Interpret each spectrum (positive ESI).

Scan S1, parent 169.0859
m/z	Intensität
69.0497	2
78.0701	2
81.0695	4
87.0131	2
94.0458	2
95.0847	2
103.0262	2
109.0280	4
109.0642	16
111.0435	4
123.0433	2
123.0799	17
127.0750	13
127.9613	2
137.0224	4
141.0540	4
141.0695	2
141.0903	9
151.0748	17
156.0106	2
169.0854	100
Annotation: C9H13O3+; most likely C9H12O3 as [M+H]+. No structure assigned. (p = 0.83). Retention time: 883 s.
Assigned peaks: m/z 81.0695 C6H9+ | m/z 95.0847 C7H11+ | m/z 109.0280 C6H5O2+ | m/z 109.0642 C7H9O+ | m/z 111.0435 C6H7O2+ | m/z 123.0433 C7H7O2+ | m/z 123.0799 C8H11O+ | m/z 127.0750 C7H11O2+ | m/z 141.0540 C7H9O3+ | m/z 141.0903 C8H13O2+ | m/z 151.0748 C9H11O2+ | m/z 169.0854 C9H13O3+ (precursor)
Structure candidates for C9H12O3 [M+H]+, most likely first: 3-methyl-2-(3-oxobutyl)-2H-furan-5-one, CC(=O)CCC1OC(=O)C=C1C 0.11 | 3,5-dimethyl-5-(2-oxopropyl)furan-2-one, CC(=O)CC1(C)C=C(C)C(=O)O1 0.04 | 8-oxaspiro[4.5]decane-7,9-dione, O=C1CC2(CCCC2)CC(=O)O1 0.03 | not listed 0.82

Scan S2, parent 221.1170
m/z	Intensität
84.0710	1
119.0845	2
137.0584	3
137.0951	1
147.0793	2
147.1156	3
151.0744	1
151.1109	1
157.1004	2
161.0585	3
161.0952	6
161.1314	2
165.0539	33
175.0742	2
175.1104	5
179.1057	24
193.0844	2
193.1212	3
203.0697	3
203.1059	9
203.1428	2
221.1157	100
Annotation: Ion formula C13H17O3+; adduct and structure open. (p = 1.00). Retention time: 884 s.
Assigned peaks: m/z 119.0845 C9H11+ | m/z 137.0584 C8H9O2+ | m/z 147.0793 C10H11O+ | m/z 147.1156 C11H15+ | m/z 157.1004 C12H13+ | m/z 161.0585 C10H9O2+ | m/z 161.0952 C11H13O+ | m/z 165.0539 C9H9O3+ | m/z 175.0742 C11H11O2+ | m/z 175.1104 C12H15O+ | m/z 179.1057 C11H15O2+ | m/z 193.0844 C11H13O3+ | m/z 193.1212 C12H17O2+ | m/z 203.1059 C13H15O2+ | m/z 221.1157 C13H17O3+ (precursor)

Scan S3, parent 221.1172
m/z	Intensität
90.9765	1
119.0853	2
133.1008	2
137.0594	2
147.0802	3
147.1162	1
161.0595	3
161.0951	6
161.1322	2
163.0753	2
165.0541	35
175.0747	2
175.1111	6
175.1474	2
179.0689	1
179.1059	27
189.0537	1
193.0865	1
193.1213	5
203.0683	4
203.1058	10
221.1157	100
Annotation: Ion formula C13H17O3+; adduct and structure open. (p = 1.00). Retention time: 886 s.
Assigned peaks: m/z 119.0853 C9H11+ | m/z 133.1008 C10H13+ | m/z 137.0594 C8H9O2+ | m/z 147.0802 C10H11O+ | m/z 161.0595 C10H9O2+ | m/z 161.0951 C11H13O+ | m/z 163.0753 C10H11O2+ | m/z 165.0541 C9H9O3+ | m/z 175.0747 C11H11O2+ | m/z 175.1111 C12H15O+ | m/z 179.1059 C11H15O2+ | m/z 193.1213 C12H17O2+ | m/z 203.1058 C13H15O2+ | m/z 221.1157 C13H17O3+ (precursor)

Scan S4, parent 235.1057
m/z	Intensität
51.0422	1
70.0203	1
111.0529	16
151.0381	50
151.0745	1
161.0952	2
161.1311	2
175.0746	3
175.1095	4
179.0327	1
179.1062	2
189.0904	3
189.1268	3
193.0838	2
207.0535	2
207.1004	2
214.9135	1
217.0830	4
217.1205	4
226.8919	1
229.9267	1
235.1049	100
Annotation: Not annotated. Retention time: 894 s.

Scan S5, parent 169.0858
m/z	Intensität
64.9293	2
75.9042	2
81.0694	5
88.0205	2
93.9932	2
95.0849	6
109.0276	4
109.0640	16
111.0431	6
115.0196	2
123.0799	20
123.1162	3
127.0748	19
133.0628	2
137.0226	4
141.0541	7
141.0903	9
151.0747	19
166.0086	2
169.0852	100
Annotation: C9H13O3+; most likely C9H12O3 as [M+H]+. No structure assigned. (p = 0.84). Retention time: 896 s.
Assigned peaks: m/z 81.0694 C6H9+ | m/z 95.0849 C7H11+ | m/z 109.0276 C6H5O2+ | m/z 109.0640 C7H9O+ | m/z 111.0431 C6H7O2+ | m/z 123.0799 C8H11O+ | m/z 127.0748 C7H11O2+ | m/z 141.0541 C7H9O3+ | m/z 141.0903 C8H13O2+ | m/z 151.0747 C9H11O2+ | m/z 169.0852 C9H13O3+ (precursor)
Structure candidates for C9H12O3 [M+H]+, most likely first: 3-methyl-2-(3-oxobutyl)-2H-furan-5-one, CC(=O)CCC1OC(=O)C=C1C 0.11 | 3,5-dimethyl-5-(2-oxopropyl)furan-2-one, CC(=O)CC1(C)C=C(C)C(=O)O1 0.04 | 8-oxaspiro[4.5]decane-7,9-dione, O=C1CC2(CCCC2)CC(=O)O1 0.03 | not listed 0.82

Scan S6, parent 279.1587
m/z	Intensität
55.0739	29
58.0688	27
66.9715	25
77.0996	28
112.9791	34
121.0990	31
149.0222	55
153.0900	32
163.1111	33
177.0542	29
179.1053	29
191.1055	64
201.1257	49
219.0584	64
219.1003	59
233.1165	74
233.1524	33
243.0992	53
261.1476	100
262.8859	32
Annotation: Ion formula C16H23O4+; adduct and structure open. (p = 0.99). Retention time: 896 s.
Assigned peaks: m/z 149.0222 C8H5O3+ | m/z 153.0900 C9H13O2+ | m/z 163.1111 C11H15O+ | m/z 177.0542 C10H9O3+ | m/z 179.1053 C11H15O2+ | m/z 191.1055 C12H15O2+ | m/z 201.1257 C14H17O+ | m/z 219.1003 C13H15O3+ | m/z 233.1165 C14H17O3+ | m/z 233.1524 C15H21O2+ | m/z 261.1476 C16H21O3+

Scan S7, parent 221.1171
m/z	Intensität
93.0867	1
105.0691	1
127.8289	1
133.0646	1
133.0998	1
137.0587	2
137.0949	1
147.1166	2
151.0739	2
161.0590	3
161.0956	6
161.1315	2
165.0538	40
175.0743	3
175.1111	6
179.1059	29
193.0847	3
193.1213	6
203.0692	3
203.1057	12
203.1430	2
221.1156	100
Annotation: Ion formula C13H17O3+; adduct and structure open. (p = 1.00). Retention time: 897 s.
Assigned peaks: m/z 137.0587 C8H9O2+ | m/z 147.1166 C11H15+ | m/z 151.0739 C9H11O2+ | m/z 161.0590 C10H9O2+ | m/z 161.0956 C11H13O+ | m/z 165.0538 C9H9O3+ | m/z 175.0743 C11H11O2+ | m/z 175.1111 C12H15O+ | m/z 179.1059 C11H15O2+ | m/z 193.0847 C11H13O3+ | m/z 193.1213 C12H17O2+ | m/z 203.1057 C13H15O2+ | m/z 221.1156 C13H17O3+ (precursor)

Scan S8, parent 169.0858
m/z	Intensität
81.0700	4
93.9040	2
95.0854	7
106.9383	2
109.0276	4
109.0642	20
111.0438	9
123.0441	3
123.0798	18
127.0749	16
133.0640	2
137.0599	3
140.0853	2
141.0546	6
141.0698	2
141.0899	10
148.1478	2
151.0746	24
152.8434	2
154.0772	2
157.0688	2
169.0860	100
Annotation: C9H13O3+; most likely C9H12O3 as [M+H]+. No structure assigned. (p = 0.83). Retention time: 898 s.
Assigned peaks: m/z 81.0700 C6H9+ | m/z 95.0854 C7H11+ | m/z 109.0276 C6H5O2+ | m/z 109.0642 C7H9O+ | m/z 111.0438 C6H7O2+ | m/z 123.0441 C7H7O2+ | m/z 123.0798 C8H11O+ | m/z 127.0749 C7H11O2+ | m/z 133.0640 C9H9O+ | m/z 137.0599 C8H9O2+ | m/z 141.0546 C7H9O3+ | m/z 141.0899 C8H13O2+ | m/z 151.0746 C9H11O2+ | m/z 169.0860 C9H13O3+ (precursor)
Structure candidates for C9H12O3 [M+H]+, most likely first: 3-methyl-2-(3-oxobutyl)-2H-furan-5-one, CC(=O)CCC1OC(=O)C=C1C 0.11 | 3,5-dimethyl-5-(2-oxopropyl)furan-2-one, CC(=O)CC1(C)C=C(C)C(=O)O1 0.04 | 8-oxaspiro[4.5]decane-7,9-dione, O=C1CC2(CCCC2)CC(=O)O1 0.03 | not listed 0.82

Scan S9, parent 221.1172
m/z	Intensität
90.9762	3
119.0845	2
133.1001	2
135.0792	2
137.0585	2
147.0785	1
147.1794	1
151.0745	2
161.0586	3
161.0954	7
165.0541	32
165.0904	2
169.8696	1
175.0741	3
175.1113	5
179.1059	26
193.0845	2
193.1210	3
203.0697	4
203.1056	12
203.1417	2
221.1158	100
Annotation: Ion formula C13H17O3+; adduct and structure open. (p = 1.00). Retention time: 899 s.
Assigned peaks: m/z 119.0845 C9H11+ | m/z 133.1001 C10H13+ | m/z 135.0792 C9H11O+ | m/z 137.0585 C8H9O2+ | m/z 151.0745 C9H11O2+ | m/z 161.0586 C10H9O2+ | m/z 161.0954 C11H13O+ | m/z 165.0541 C9H9O3+ | m/z 165.0904 C10H13O2+ | m/z 175.0741 C11H11O2+ | m/z 175.1113 C12H15O+ | m/z 179.1059 C11H15O2+ | m/z 193.0845 C11H13O3+ | m/z 193.1210 C12H17O2+ | m/z 203.1056 C13H15O2+ | m/z 221.1158 C13H17O3+ (precursor)

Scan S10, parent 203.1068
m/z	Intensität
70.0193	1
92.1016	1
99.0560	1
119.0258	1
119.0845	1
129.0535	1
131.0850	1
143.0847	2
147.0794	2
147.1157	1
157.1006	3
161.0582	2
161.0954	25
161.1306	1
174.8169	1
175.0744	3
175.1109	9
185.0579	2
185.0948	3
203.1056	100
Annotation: Ion formula C13H15O2+; adduct and structure open. (p = 1.00). Retention time: 900 s.
Assigned peaks: m/z 119.0845 C9H11+ | m/z 131.0850 C10H11+ | m/z 143.0847 C11H11+ | m/z 147.0794 C10H11O+ | m/z 147.1157 C11H15+ | m/z 157.1006 C12H13+ | m/z 161.0582 C10H9O2+ | m/z 161.0954 C11H13O+ | m/z 175.0744 C11H11O2+ | m/z 175.1109 C12H15O+ | m/z 185.0948 C13H13O+ | m/z 203.1056 C13H15O2+ (precursor)

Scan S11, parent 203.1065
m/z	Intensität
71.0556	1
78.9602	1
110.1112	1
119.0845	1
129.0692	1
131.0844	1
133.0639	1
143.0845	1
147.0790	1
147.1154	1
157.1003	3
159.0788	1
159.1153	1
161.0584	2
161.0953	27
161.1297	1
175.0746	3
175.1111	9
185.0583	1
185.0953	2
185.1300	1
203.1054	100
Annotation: Ion formula C13H15O2+; adduct and structure open. (p = 1.00). Retention time: 901 s.
Assigned peaks: m/z 147.0790 C10H11O+ | m/z 157.1003 C12H13+ | m/z 159.0788 C11H11O+ | m/z 159.1153 C12H15+ | m/z 161.0584 C10H9O2+ | m/z 161.0953 C11H13O+ | m/z 175.0746 C11H11O2+ | m/z 175.1111 C12H15O+ | m/z 185.0953 C13H13O+ | m/z 203.1054 C13H15O2+ (precursor)

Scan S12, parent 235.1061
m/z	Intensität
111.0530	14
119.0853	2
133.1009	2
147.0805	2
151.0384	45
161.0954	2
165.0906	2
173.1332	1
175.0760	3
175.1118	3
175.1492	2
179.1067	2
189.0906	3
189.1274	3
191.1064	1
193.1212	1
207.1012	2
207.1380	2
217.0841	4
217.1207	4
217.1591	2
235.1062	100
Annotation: Unknown. Retention time: 905 s.

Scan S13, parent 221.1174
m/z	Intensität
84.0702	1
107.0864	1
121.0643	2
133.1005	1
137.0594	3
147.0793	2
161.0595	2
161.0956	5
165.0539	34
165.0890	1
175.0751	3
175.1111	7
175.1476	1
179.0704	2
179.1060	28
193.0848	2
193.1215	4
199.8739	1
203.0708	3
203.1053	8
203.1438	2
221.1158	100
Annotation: Ion formula C13H17O3+; adduct and structure open. (p = 1.00). Retention time: 911 s.
Assigned peaks: m/z 121.0643 C8H9O+ | m/z 133.1005 C10H13+ | m/z 137.0594 C8H9O2+ | m/z 147.0793 C10H11O+ | m/z 161.0595 C10H9O2+ | m/z 161.0956 C11H13O+ | m/z 165.0539 C9H9O3+ | m/z 175.0751 C11H11O2+ | m/z 175.1111 C12H15O+ | m/z 179.0704 C10H11O3+ | m/z 179.1060 C11H15O2+ | m/z 193.0848 C11H13O3+ | m/z 193.1215 C12H17O2+ | m/z 203.1053 C13H15O2+ | m/z 221.1158 C13H17O3+ (precursor)

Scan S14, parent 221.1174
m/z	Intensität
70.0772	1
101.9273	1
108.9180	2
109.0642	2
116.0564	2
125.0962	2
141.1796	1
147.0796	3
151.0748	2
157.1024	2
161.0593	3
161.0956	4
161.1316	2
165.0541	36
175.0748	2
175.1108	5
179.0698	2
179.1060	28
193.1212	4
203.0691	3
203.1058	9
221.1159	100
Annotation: Ion formula C13H17O3+; adduct and structure open. (p = 1.00). Retention time: 912 s.
Assigned peaks: m/z 109.0642 C7H9O+ | m/z 125.0962 C8H13O+ | m/z 147.0796 C10H11O+ | m/z 151.0748 C9H11O2+ | m/z 161.0593 C10H9O2+ | m/z 161.0956 C11H13O+ | m/z 165.0541 C9H9O3+ | m/z 175.0748 C11H11O2+ | m/z 175.1108 C12H15O+ | m/z 179.0698 C10H11O3+ | m/z 179.1060 C11H15O2+ | m/z 193.1212 C12H17O2+ | m/z 203.1058 C13H15O2+ | m/z 221.1159 C13H17O3+ (precursor)

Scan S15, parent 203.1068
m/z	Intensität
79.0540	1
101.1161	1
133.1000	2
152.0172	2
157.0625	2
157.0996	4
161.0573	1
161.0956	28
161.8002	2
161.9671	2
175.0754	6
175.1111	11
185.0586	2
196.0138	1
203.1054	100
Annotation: Ion formula C13H15O2+; adduct and structure open. (p = 1.00). Retention time: 913 s.
Assigned peaks: m/z 79.0540 C6H7+ | m/z 133.1000 C10H13+ | m/z 157.0996 C12H13+ | m/z 161.0956 C11H13O+ | m/z 175.0754 C11H11O2+ | m/z 175.1111 C12H15O+ | m/z 203.1054 C13H15O2+ (precursor)

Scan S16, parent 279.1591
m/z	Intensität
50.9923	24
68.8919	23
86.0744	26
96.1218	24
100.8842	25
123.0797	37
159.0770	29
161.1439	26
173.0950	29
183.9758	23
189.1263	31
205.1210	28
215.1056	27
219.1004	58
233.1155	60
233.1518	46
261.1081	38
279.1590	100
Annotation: Ion formula C16H23O4+; adduct and structure open. (p = 0.97). Retention time: 921 s.
Assigned peaks: m/z 123.0797 C8H11O+ | m/z 173.0950 C12H13O+ | m/z 189.1263 C13H17O+ | m/z 205.1210 C13H17O2+ | m/z 215.1056 C14H15O2+ | m/z 219.1004 C13H15O3+ | m/z 233.1155 C14H17O3+ | m/z 233.1518 C15H21O2+ | m/z 279.1590 C16H23O4+ (precursor)

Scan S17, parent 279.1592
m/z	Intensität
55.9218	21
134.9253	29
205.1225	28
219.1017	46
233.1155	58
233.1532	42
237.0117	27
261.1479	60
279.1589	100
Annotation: Ion formula C16H23O4+; adduct and structure open. (p = 0.92). Retention time: 924 s.
Assigned peaks: m/z 233.1155 C14H17O3+ | m/z 233.1532 C15H21O2+ | m/z 261.1479 C16H21O3+ | m/z 279.1589 C16H23O4+ (precursor)
Structure candidates for C16H22O4 [M+H]+, most likely first: 3-(2-adamantylidene)-4-ethoxy-4-oxobutanoic acid, CCOC(=O)C(CC(=O)O)=C1C2CC3CC(C2)CC1C3 0.14 | COc1ccc(OC)c(C2(C(=O)O)CCC2)c1C(C)C 0.04 | not listed 0.82

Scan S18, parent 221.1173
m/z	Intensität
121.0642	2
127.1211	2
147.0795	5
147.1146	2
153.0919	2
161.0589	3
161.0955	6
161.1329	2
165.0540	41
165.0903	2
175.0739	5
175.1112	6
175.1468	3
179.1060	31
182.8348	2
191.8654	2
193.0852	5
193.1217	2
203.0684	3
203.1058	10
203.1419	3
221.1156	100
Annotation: Ion formula C13H17O3+; adduct and structure open. (p = 1.00). Retention time: 936 s.
Assigned peaks: m/z 121.0642 C8H9O+ | m/z 147.0795 C10H11O+ | m/z 161.0589 C10H9O2+ | m/z 161.0955 C11H13O+ | m/z 165.0540 C9H9O3+ | m/z 165.0903 C10H13O2+ | m/z 175.0739 C11H11O2+ | m/z 175.1112 C12H15O+ | m/z 179.1060 C11H15O2+ | m/z 193.0852 C11H13O3+ | m/z 193.1217 C12H17O2+ | m/z 203.1058 C13H15O2+ | m/z 221.1156 C13H17O3+ (precursor)

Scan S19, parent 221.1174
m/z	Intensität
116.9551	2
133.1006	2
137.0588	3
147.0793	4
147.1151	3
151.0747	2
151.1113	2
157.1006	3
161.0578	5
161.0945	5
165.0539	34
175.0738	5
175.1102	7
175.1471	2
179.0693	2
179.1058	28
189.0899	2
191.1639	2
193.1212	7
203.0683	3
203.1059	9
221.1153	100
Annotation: Ion formula C13H17O3+; adduct and structure open. (p = 1.00). Retention time: 938 s.
Assigned peaks: m/z 133.1006 C10H13+ | m/z 137.0588 C8H9O2+ | m/z 147.0793 C10H11O+ | m/z 147.1151 C11H15+ | m/z 151.0747 C9H11O2+ | m/z 151.1113 C10H15O+ | m/z 157.1006 C12H13+ | m/z 161.0945 C11H13O+ | m/z 165.0539 C9H9O3+ | m/z 175.0738 C11H11O2+ | m/z 175.1102 C12H15O+ | m/z 179.0693 C10H11O3+ | m/z 179.1058 C11H15O2+ | m/z 189.0899 C12H13O2+ | m/z 193.1212 C12H17O2+ | m/z 203.1059 C13H15O2+ | m/z 221.1153 C13H17O3+ (precursor)

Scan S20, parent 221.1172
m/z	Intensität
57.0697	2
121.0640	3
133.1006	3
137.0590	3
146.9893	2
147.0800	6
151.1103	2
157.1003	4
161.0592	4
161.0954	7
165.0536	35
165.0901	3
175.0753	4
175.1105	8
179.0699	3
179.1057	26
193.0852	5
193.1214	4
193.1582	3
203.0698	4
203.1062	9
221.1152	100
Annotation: Ion formula C13H17O3+; adduct and structure open. (p = 1.00). Retention time: 950 s.
Assigned peaks: m/z 57.0697 C4H9+ | m/z 121.0640 C8H9O+ | m/z 133.1006 C10H13+ | m/z 137.0590 C8H9O2+ | m/z 147.0800 C10H11O+ | m/z 151.1103 C10H15O+ | m/z 157.1003 C12H13+ | m/z 161.0592 C10H9O2+ | m/z 161.0954 C11H13O+ | m/z 165.0536 C9H9O3+ | m/z 165.0901 C10H13O2+ | m/z 175.0753 C11H11O2+ | m/z 175.1105 C12H15O+ | m/z 179.0699 C10H11O3+ | m/z 179.1057 C11H15O2+ | m/z 193.0852 C11H13O3+ | m/z 193.1214 C12H17O2+ | m/z 203.1062 C13H15O2+ | m/z 221.1152 C13H17O3+ (precursor)

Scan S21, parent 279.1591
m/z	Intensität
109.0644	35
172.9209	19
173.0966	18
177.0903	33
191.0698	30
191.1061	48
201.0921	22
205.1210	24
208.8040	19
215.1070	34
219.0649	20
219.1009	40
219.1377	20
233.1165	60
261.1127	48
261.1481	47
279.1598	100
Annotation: Ion formula C16H23O4+; adduct and structure open. (p = 0.99). Retention time: 953 s.
Assigned peaks: m/z 109.0644 C7H9O+ | m/z 177.0903 C11H13O2+ | m/z 191.0698 C11H11O3+ | m/z 191.1061 C12H15O2+ | m/z 205.1210 C13H17O2+ | m/z 219.1009 C13H15O3+ | m/z 219.1377 C14H19O2+ | m/z 233.1165 C14H17O3+ | m/z 261.1481 C16H21O3+ | m/z 279.1598 C16H23O4+ (precursor)

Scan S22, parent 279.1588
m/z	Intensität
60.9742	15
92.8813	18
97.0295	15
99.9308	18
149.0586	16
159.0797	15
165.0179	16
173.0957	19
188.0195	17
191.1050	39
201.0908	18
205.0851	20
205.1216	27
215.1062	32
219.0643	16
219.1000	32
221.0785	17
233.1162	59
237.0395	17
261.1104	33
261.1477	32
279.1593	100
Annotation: Ion formula C16H23O4+; adduct and structure open. (p = 0.99). Retention time: 953 s.
Assigned peaks: m/z 149.0586 C9H9O2+ | m/z 159.0797 C11H11O+ | m/z 165.0179 C8H5O4+ | m/z 173.0957 C12H13O+ | m/z 191.1050 C12H15O2+ | m/z 201.0908 C13H13O2+ | m/z 205.0851 C12H13O3+ | m/z 205.1216 C13H17O2+ | m/z 215.1062 C14H15O2+ | m/z 219.1000 C13H15O3+ | m/z 233.1162 C14H17O3+ | m/z 261.1477 C16H21O3+ | m/z 279.1593 C16H23O4+ (precursor)
Structure candidates for C16H22O4 [M+H]+, most likely first: ethyl 3-[4-(3-ethoxy-3-oxopropyl)phenyl]propanoate, CCOC(=O)CCc1ccc(CCC(=O)OCC)cc1 0.11 | not listed 0.89

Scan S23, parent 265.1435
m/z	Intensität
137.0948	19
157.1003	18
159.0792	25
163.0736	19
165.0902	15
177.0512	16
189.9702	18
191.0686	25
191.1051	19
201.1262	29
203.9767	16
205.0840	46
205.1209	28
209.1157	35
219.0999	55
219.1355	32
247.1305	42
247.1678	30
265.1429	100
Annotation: Ion formula C15H21O4+; adduct and structure open. (p = 0.99). Retention time: 958 s.
Assigned peaks: m/z 137.0948 C9H13O+ | m/z 157.1003 C12H13+ | m/z 159.0792 C11H11O+ | m/z 163.0736 C10H11O2+ | m/z 165.0902 C10H13O2+ | m/z 191.0686 C11H11O3+ | m/z 191.1051 C12H15O2+ | m/z 201.1262 C14H17O+ | m/z 205.0840 C12H13O3+ | m/z 205.1209 C13H17O2+ | m/z 209.1157 C12H17O3+ | m/z 219.0999 C13H15O3+ | m/z 265.1429 C15H21O4+ (precursor)

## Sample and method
Source given for the study: environmental samples
Mass spectrometer: LTQ Orbitrap Elite
Sample metadata: site: Imperial Beach; material: seawater or river water; latitude and longitude as deposited: 32.58 N, 117.13 W; setting: surf zone; method: LC-MS/MS positive mode, LTQ Orbitrap Elite; extract: PPL solid-phase extraction
Study: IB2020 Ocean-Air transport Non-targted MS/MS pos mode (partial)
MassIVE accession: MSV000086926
